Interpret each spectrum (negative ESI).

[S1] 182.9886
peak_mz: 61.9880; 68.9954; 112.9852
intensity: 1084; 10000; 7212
ion: -; CF3-; C2F3O2- (loss of CHF3)
Best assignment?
Ion formula C3HF6O2-; adduct and structure open. Likely class: Organooxygen compounds. RT 2.8 min. CE 35.

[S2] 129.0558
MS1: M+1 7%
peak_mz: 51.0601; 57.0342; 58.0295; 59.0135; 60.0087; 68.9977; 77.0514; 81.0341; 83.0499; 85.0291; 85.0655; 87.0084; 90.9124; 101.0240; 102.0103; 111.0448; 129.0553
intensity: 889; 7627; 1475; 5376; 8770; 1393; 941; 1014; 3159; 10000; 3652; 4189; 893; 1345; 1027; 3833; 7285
ion: -; C3H5O- (loss of C3H4O2); -; C2H3O2- (loss of C4H6O); -; C3HO2- (loss of C3H8O); -; C5H5O- (loss of CH4O2); C5H7O- (loss of CH2O2); C4H5O2- (loss of C2H4O); C5H9O- (loss of CO2); C3H3O3- (loss of C3H6); -; C4H5O3- (loss of C2H4); -; C6H7O2- (loss of H2O); C6H9O3- precursor
Identity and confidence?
Ion formula C6H9O3-; adduct and structure open. RT 2.7 min. CE 35.

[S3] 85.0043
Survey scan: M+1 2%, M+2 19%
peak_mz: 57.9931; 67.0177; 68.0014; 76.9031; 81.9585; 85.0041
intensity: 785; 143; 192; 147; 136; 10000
ion: CNO2- (loss of HCN); -; C2N2O-•; -; -; C2HN2O2- precursor
Which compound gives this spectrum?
Likely formula C2H2N2O2 ([M-H]-, ion C2HN2O2-). RT 2.6 min. CE 35.
Structure candidates for C2H2N2O2 [M-H]-, most likely first: 1-cyano-N-hydroxyformamide, N#CC(=O)NO 24%; Furoxan, [O-][n+]1ccno1 9%; none of these 67%

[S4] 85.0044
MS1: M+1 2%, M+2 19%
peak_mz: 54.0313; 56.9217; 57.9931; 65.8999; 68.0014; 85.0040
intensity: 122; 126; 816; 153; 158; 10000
ion: -; -; CNO2- (loss of HCN); -; C2N2O-•; C2HN2O2- precursor
What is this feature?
Likely formula C2H2N2O2 ([M-H]-, ion C2HN2O2-). RT 2.7 min. CE 35.
Structure candidates for C2H2N2O2 [M-H]-, most likely first: 1-cyano-N-hydroxyformamide, N#CC(=O)NO 15%; none of these 85%

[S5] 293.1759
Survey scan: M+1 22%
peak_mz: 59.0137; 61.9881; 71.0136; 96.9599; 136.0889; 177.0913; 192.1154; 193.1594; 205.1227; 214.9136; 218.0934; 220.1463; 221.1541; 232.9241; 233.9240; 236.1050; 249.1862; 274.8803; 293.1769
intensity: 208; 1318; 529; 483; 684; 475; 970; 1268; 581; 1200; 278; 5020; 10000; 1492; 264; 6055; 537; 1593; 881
ion: -; -; C3H3O2-; -; -; C11H13O2-; -; C13H21O-; C13H17O2- (loss of C4H8O2); -; -; C14H20O2-•; C14H21O2- (loss of C3H4O2); -; -; C13H16O4-•; C16H25O2- (loss of CO2); -; C17H25O4- precursor
What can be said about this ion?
Ion formula C17H25O4-; adduct and structure open. Likely class: Prenol lipids. RT 2.7 min. CE 35.

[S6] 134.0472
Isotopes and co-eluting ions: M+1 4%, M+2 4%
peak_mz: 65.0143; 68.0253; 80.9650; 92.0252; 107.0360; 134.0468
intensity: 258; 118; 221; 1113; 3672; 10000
ion: C3HN2- (loss of C2H3N3); -; -; C4H2N3- (loss of CH2N2); C4H3N4- (loss of HCN); C5H4N5- precursor
Which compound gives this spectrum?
Adenine, Nc1nc[nH]c2ncnc1-2; C5H5N5, [M-H]-. No standard was run. RT 2.7 min. CE 35.
Structure candidates for C5H5N5 [M-H]-, most likely first: Adenine, Nc1nc[nH]c2ncnc1-2 95%; none of these 5%

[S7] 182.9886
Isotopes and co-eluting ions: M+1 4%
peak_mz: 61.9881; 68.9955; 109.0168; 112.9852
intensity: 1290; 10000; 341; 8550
ion: -; CF3-; -; C2F3O2- (loss of CHF3)
What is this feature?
Ion formula C3HF6O2-; adduct and structure open. Likely class: Organooxygen compounds. RT 2.6 min. CE 35.

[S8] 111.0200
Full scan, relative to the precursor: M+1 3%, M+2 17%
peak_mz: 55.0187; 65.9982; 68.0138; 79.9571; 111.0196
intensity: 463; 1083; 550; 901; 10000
ion: C3H3O- (loss of CN2O); C3NO- (loss of CH3NO); C3H2NO- (loss of HNCO); -; C4H3N2O2- precursor
Best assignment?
Ion formula C4H3N2O2-; adduct and structure open. RT 2.8 min. CE 35.

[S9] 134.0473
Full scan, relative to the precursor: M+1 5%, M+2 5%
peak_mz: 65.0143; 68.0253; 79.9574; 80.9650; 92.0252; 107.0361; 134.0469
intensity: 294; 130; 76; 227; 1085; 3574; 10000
ion: C3HN2- (loss of C2H3N3); -; -; -; C4H2N3- (loss of CH2N2); C4H3N4- (loss of HCN); C5H4N5- precursor
What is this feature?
Adenine, Nc1nc[nH]c2ncnc1-2; C5H5N5, [M-H]-. No standard was run. RT 2.6 min. CE 35.
Structure candidates for C5H5N5 [M-H]-, most likely first: Adenine, Nc1nc[nH]c2ncnc1-2 95%; none of these 5%

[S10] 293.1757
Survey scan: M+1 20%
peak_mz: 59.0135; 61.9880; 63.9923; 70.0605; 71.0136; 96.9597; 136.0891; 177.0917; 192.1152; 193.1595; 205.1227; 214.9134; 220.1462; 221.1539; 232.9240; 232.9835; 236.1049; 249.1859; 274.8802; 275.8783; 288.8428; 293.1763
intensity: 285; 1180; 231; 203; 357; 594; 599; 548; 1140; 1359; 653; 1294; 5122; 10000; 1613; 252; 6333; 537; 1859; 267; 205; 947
ion: -; -; -; -; -; -; -; C11H13O2-; C12H16O2-•; C13H21O-; C13H17O2- (loss of C4H8O2); -; C14H20O2-•; C14H21O2- (loss of C3H4O2); -; -; C13H16O4-•; C16H25O2- (loss of CO2); -; -; -; C17H25O4- precursor
Which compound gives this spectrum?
Ion formula C17H25O4-; adduct and structure open. Likely class: Prenol lipids. RT 2.7 min. CE 35.

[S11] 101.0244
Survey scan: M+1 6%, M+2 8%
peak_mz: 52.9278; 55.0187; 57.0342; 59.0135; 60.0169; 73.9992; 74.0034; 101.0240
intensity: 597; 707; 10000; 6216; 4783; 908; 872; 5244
ion: -; C3H3O- (loss of CH2O2); C3H5O- (loss of CO2); C2H3O2- (loss of C2H2O); -; -; -; C4H5O3- precursor
Identity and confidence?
Ion formula C4H5O3-; adduct and structure open. RT 2.8 min. CE 35.

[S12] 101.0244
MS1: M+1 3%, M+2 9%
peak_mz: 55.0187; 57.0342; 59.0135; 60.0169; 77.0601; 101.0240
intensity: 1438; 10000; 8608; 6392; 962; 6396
ion: C3H3O- (loss of CH2O2); C3H5O- (loss of CO2); C2H3O2- (loss of C2H2O); -; -; C4H5O3- precursor
What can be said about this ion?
Ion formula C4H5O3-; adduct and structure open. RT 2.7 min. CE 35.

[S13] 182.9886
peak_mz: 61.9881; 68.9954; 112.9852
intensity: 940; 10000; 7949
ion: -; CF3-; C2F3O2- (loss of CHF3)
What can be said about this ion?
Ion formula C3HF6O2-; adduct and structure open. Likely class: Organooxygen compounds. RT 2.8 min. CE 35.

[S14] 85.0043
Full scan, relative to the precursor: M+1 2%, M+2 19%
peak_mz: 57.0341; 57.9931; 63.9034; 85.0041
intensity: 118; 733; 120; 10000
ion: -; CNO2- (loss of HCN); -; C2HN2O2- precursor
Best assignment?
Likely formula C2H2N2O2 ([M-H]-, ion C2HN2O2-). RT 2.9 min. CE 35.
Structure candidates for C2H2N2O2 [M-H]-, most likely first: 1-cyano-N-hydroxyformamide, N#CC(=O)NO 26%; none of these 74%

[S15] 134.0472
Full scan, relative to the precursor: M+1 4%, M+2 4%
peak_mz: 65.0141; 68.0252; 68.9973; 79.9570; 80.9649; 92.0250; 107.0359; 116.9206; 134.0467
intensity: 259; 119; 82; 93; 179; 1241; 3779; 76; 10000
ion: C3HN2- (loss of C2H3N3); -; -; -; -; C4H2N3- (loss of CH2N2); C4H3N4- (loss of HCN); -; C5H4N5- precursor
What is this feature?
Adenine, Nc1nc[nH]c2ncnc1-2; C5H5N5, [M-H]-. No standard was run. RT 2.8 min. CE 35.
Structure candidates for C5H5N5 [M-H]-, most likely first: Adenine, Nc1nc[nH]c2ncnc1-2 95%; none of these 5%

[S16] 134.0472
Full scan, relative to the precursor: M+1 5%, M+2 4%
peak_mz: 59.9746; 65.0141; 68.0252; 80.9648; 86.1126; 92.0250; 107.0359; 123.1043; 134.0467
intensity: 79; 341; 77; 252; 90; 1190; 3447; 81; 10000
ion: -; C3HN2- (loss of C2H3N3); -; -; -; C4H2N3- (loss of CH2N2); C4H3N4- (loss of HCN); -; C5H4N5- precursor
Annotation?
Adenine, Nc1nc[nH]c2ncnc1-2; C5H5N5, [M-H]-. No standard was run. RT 2.8 min. CE 35.
Structure candidates for C5H5N5 [M-H]-, most likely first: Adenine, Nc1nc[nH]c2ncnc1-2 94%; none of these 6%

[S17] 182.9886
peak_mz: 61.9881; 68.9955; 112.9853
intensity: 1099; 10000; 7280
ion: -; CF3-; C2F3O2- (loss of CHF3)
Which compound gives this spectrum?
Ion formula C3HF6O2-; adduct and structure open. Likely class: Organooxygen compounds. RT 2.7 min. CE 35.

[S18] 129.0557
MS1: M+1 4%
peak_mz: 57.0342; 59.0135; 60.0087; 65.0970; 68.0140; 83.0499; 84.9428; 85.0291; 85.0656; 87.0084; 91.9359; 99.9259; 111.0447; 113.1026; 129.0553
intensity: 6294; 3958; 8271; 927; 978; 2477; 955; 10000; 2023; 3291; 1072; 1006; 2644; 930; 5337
ion: C3H5O- (loss of C3H4O2); C2H3O2- (loss of C4H6O); -; -; -; C5H7O- (loss of CH2O2); -; C4H5O2- (loss of C2H4O); C5H9O- (loss of CO2); C3H3O3- (loss of C3H6); -; -; C6H7O2- (loss of H2O); -; C6H9O3- precursor
Which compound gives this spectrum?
Ion formula C6H9O3-; adduct and structure open. RT 2.8 min. CE 35.

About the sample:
Sample origin: Homo sapiens
Acquired on: Thermo Orbitrap Fusion Lumos Tribrid
Clinical group: leukemia
Method: HILIC negative mode
Material: pre-infusion CD19 CAR-T cells
Sample: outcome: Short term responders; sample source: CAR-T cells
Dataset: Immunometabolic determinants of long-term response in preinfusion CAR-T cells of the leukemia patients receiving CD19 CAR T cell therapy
